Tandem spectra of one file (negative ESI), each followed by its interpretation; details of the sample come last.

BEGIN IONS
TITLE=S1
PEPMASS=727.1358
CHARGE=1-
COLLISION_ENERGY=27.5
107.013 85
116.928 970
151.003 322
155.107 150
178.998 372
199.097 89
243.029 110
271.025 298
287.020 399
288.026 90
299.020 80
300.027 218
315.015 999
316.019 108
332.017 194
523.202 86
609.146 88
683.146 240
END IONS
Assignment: The ion is C30H31O21-. Class: Flavonoids. Confidence 0.94.
Peak assignments: m/z 155.107 C9H15O2-; m/z 199.097 C10H15O4-; m/z 243.029 C13H7O5-; m/z 300.027 C15H8O7-•; m/z 332.017 C15H8O9-•; m/z 609.146 C27H29O16-; m/z 683.146 C29H31O19-

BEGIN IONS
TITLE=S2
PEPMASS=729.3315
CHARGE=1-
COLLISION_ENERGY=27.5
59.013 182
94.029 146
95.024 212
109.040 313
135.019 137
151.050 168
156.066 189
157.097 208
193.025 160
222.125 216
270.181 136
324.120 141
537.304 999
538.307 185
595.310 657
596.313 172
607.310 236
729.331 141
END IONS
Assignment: Formula only (level 4): C38H44F2N8O5, [M-H]-.
Peak assignments: m/z 151.050 C7H7N2O2-; m/z 156.066 C7H10NO3-; m/z 157.097 C7H13N2O2-; m/z 270.181 C13H24N3O3-; m/z 729.331 C38H43F2N8O5- (precursor)

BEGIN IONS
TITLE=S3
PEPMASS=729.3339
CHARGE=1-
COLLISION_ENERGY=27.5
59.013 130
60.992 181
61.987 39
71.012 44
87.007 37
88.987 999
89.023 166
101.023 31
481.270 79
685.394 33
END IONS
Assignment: Formula only (level 4): C38H47FN8O4S, [M-H]-.
Peak assignments: m/z 88.987 C3H2FS-

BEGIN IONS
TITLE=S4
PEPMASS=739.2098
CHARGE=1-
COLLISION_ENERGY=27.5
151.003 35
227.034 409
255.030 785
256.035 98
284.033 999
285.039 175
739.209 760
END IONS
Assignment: Neutral formula C33H40O19 ([M-H]-); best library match Clitorin, SMILES CC1OC(OCC2OC(Oc3c(-c4ccc(O)cc4)oc4cc(O)cc(O)c4c3=O)C(OC3OC(C)C(O)C(O)C3O)C(O)C2O)C(O)C(O)C1O. Regioisomers cannot be ruled out by MS2. Belongs to Phenylpropanoids and polyketides / Flavonoids.
Peak assignments: m/z 227.034 C13H7O4-; m/z 284.033 C15H8O6-•; m/z 739.209 C33H39O19- (precursor)

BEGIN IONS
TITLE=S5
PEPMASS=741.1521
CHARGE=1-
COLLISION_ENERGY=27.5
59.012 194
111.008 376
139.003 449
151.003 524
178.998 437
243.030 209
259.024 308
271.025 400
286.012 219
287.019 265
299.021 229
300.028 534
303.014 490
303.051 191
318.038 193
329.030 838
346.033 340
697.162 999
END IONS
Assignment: C31H33O21-; most likely C31H34O21 as [M-H]-. No structure assigned. Confidence 0.96.
Peak assignments: m/z 243.030 C13H7O5-; m/z 259.024 C13H7O6-; m/z 300.028 C15H8O7-•; m/z 303.051 C15H11O7-; m/z 318.038 C15H10O8-•; m/z 329.030 C16H9O8-; m/z 346.033 C16H10O9-•; m/z 697.162 C30H33O19-

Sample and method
Organism listed for the study: Dioscorea bulbifera
Acquired on: Q Exactive
Data set: Reference metabolome of Dioscorea bulbifera, several tissues, redundant spectra removed
